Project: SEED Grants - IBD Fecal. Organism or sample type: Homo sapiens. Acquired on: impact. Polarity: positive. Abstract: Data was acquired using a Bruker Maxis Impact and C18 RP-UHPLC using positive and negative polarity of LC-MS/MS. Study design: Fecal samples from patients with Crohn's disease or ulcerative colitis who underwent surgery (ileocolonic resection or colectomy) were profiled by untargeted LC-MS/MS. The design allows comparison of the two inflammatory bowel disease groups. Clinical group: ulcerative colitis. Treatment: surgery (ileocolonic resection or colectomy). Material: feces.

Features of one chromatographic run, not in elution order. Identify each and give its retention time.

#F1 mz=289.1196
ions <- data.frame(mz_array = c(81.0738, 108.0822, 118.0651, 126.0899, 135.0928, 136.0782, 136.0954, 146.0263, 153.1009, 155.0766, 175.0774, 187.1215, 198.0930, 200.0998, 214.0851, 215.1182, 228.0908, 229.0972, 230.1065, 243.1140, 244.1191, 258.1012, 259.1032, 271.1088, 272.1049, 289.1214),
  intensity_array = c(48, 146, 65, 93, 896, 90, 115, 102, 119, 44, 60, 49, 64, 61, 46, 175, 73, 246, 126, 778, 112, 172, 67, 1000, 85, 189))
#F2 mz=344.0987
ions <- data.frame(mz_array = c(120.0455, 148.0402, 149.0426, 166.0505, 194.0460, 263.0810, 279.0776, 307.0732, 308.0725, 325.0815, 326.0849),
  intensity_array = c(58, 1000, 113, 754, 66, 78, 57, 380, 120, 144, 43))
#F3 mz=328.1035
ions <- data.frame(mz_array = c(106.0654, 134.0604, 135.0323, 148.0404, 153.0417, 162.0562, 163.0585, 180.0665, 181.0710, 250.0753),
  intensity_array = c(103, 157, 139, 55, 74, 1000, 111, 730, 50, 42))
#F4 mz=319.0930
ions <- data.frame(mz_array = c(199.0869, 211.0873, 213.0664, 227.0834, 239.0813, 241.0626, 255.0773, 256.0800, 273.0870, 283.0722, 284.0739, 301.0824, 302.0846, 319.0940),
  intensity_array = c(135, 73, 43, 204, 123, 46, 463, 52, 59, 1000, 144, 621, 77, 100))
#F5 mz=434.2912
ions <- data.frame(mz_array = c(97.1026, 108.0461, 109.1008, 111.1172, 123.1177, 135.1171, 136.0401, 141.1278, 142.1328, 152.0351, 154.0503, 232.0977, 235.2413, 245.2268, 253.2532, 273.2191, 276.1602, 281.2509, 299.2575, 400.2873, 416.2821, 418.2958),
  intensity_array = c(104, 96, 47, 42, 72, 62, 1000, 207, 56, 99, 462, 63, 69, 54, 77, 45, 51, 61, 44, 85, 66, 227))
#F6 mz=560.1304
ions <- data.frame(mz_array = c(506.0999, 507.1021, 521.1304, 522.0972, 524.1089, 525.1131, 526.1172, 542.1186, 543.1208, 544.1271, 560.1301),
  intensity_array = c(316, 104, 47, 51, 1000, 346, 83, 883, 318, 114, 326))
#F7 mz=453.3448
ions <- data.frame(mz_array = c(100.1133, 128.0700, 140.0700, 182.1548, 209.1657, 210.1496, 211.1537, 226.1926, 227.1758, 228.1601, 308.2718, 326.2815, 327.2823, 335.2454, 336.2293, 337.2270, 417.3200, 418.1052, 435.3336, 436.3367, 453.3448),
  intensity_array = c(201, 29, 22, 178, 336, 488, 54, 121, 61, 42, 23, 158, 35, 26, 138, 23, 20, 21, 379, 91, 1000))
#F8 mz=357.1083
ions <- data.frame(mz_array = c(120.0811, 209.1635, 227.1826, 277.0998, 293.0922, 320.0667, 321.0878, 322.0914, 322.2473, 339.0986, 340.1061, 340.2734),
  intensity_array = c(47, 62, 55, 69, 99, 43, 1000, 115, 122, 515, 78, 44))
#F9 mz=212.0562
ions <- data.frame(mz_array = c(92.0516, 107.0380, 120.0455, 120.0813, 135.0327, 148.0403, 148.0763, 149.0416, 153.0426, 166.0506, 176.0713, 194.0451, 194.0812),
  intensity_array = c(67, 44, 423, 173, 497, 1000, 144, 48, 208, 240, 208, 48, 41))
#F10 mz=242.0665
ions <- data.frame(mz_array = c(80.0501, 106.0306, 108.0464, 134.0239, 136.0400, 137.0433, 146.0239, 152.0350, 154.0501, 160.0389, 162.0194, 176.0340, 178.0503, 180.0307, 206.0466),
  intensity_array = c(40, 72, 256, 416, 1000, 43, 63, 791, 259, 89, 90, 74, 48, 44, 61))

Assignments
F1 (289.1196): Ion C15H17N2O4+, likely [M+H]+ of C15H16N2O4; structure open. Likely class: Organooxygen compounds. Confidence 0.97. Retention time: 4.3 min.
Annotated peaks: 108.0822 C7H10N+ loss of C8H7NO4 | 118.0651 C8H8N+ loss of C7H9NO4 | 135.0928 C8H11N2+ loss of C7H6O4 | 198.0930 C13H12NO+ loss of C2H5NO3 | 215.1182 C13H15N2O+ loss of C2H2O3 | 230.1065 C13H14N2O2+• | 243.1140 C14H15N2O2+ loss of CH2O2 | 258.1012 C14H14N2O3+• | 271.1088 C15H15N2O3+ loss of H2O | 289.1214 C15H17N2O4+ precursor
F2 (344.0987): Ion C14H18NO9+, likely [M+H]+ of C14H17NO9; structure open. Retention time: 2.3 min.
Annotated peaks: 120.0455 C7H6NO+ | 148.0402 C8H6NO2+ loss of C6H12O7 | 166.0505 C8H8NO3+ loss of C6H10O6 | 194.0460 C9H8NO4+ loss of C5H10O5 | 325.0815 C14H15NO8+•
F3 (328.1035): Ion C14H18NO8+, likely [M+H]+ of C14H17NO8; structure open. Confidence 0.96. Retention time: 3.0 min.
Annotated peaks: 106.0654 C7H8N+ | 134.0604 C8H8NO+ loss of C6H10O7 | 135.0323 C7H5NO2+• | 148.0404 C8H6NO2+ loss of C6H12O6 | 162.0562 C9H8NO2+ loss of C5H10O6 | 180.0665 C9H10NO3+ loss of C5H8O5
F4 (319.0930): Ion C15H15N2O6+, likely [M+H]+ of C15H14N2O6; structure open. Confidence 0.98. Retention time: 3.4 min.
Annotated peaks: 199.0869 C12H11N2O+ loss of C3H4O5 | 211.0873 C13H11N2O+ loss of C2H4O5 | 213.0664 C12H9N2O2+ loss of C3H6O4 | 227.0834 C13H11N2O2+ loss of C2H4O4 | 241.0626 C13H9N2O3+ loss of C2H6O3 | 255.0773 C14H11N2O3+ loss of CH2O2 + H2O | 283.0722 C15H11N2O4+ loss of 2 H2O | 301.0824 C15H13N2O5+ loss of H2O | 319.0940 C15H15N2O6+ precursor
F5 (434.2912): Composition C25H40NO5+; not identified further. Likely class: Benzene and substituted derivatives. Retention time: 7.3 min.
Annotated peaks: 97.1026 C7H13+ | 109.1008 C8H13+ | 111.1172 C8H15+ | 123.1177 C9H15+ | 135.1171 C10H15+ | 136.0401 C7H6NO2+ | 141.1278 C9H17O+ | 152.0351 C7H6NO3+ | 154.0503 C7H8NO3+ | 232.0977 C13H14NO3+ | 245.2268 C18H29+ loss of C7H11NO5 | 253.2532 C17H33O+ loss of C8H7NO4 | 276.1602 C16H22NO3+ loss of C9H18O2 | 416.2821 C25H38NO4+ loss of H2O
F6 (560.1304): Formula only (level 4): C30H15F2N7O3, [M+H]+. Retention time: 4.3 min.
Annotated peaks: 542.1186 C30H14F2N7O2+ loss of H2O | 560.1301 C30H16F2N7O3+ precursor
F7 (453.3448): Composition C24H45N4O4+; not identified further. Confidence 1.00. Retention time: 3.3 min.
Annotated peaks: 100.1133 C6H14N+ | 182.1548 C11H20NO+ | 209.1657 C12H21N2O+ | 210.1496 C12H20NO2+ | 226.1926 C12H24N3O+ | 227.1758 C12H23N2O2+ | 228.1601 C12H22NO3+ | 308.2718 C18H34N3O+ loss of C6H11NO3 | 326.2815 C18H36N3O2+ loss of C6H9NO2 | 335.2454 C18H31N4O2+ loss of C6H14O2 | 336.2293 C18H30N3O3+ loss of C6H15NO | 453.3448 C24H45N4O4+ precursor
F8 (357.1083): Ion C18H17N2O6+, likely [M+H]+ of C18H16N2O6; structure open. Retention time: 2.8 min.
Annotated peaks: 120.0811 C8H10N+ | 277.0998 C17H13N2O2+ loss of CH4O4 | 321.0878 C18H13N2O4+ loss of 2 H2O | 339.0986 C18H15N2O5+ loss of H2O
Possible structures for C18H16N2O6 [M+H]+ (probability): minocromil, CCCc1c2nc(C(=O)O)cc(NC)c2cc2c(=O)cc(C(=O)O)oc12 0.06 | CC1(C)C=Cc2cc(-c3c(C(=O)O)c(N)[nH]c(=O)c3C(=O)O)ccc2O1 0.03 | CCCCc1cc2c(=O)cc(C(=O)O)[nH]c2c2c(=O)cc(C(=O)O)[nH]c12 0.03 | something else 0.88
F9 (212.0562): Ion C9H10NO5+, likely [M+H]+ of C9H9NO5; structure open. Retention time: 0.5 min.
Annotated peaks: 120.0455 C7H6NO+ loss of C2H4O4 | 135.0327 C7H5NO2+• | 148.0403 C8H6NO2+ loss of CH2O2 + H2O | 153.0426 C7H7NO3+• | 166.0506 C8H8NO3+ loss of CH2O2 | 194.0451 C9H8NO4+ loss of H2O
Possible structures for C9H9NO5 [M+H]+ (probability): O=C(O)CNc1c(O)cccc1C(=O)O (in silico) 0.11 | 3-(carboxymethylamino)-2-hydroxybenzoic acid, O=C(O)CNc1cccc(C(=O)O)c1O 0.06 | 5-(carboxymethylamino)-2-hydroxybenzoic acid, O=C(O)CNc1ccc(O)c(C(=O)O)c1 0.05 | something else 0.78
F10 (242.0665): Ion C10H12NO6+, likely [M+H]+ of C10H11NO6; structure open. Confidence 0.99. Retention time: 0.7 min.
Annotated peaks: 80.0501 C5H6N+ loss of C5H6O6 | 134.0239 C7H4NO2+ loss of C3H8O4 | 136.0400 C7H6NO2+ loss of C3H6O4 | 152.0350 C7H6NO3+ loss of C3H6O3 | 154.0501 C7H8NO3+ loss of C3H4O3 | 178.0503 C9H8NO3+ loss of CH2O2 + H2O | 180.0307 C8H6NO4+ loss of C2H6O2 | 206.0466 C10H8NO4+ loss of 2 H2O
Possible structures for C10H11NO6 [M+H]+ (probability): O=C(O)c1cc(NC(=O)C(O)CO)ccc1O (in silico) 0.17 | something else 0.83
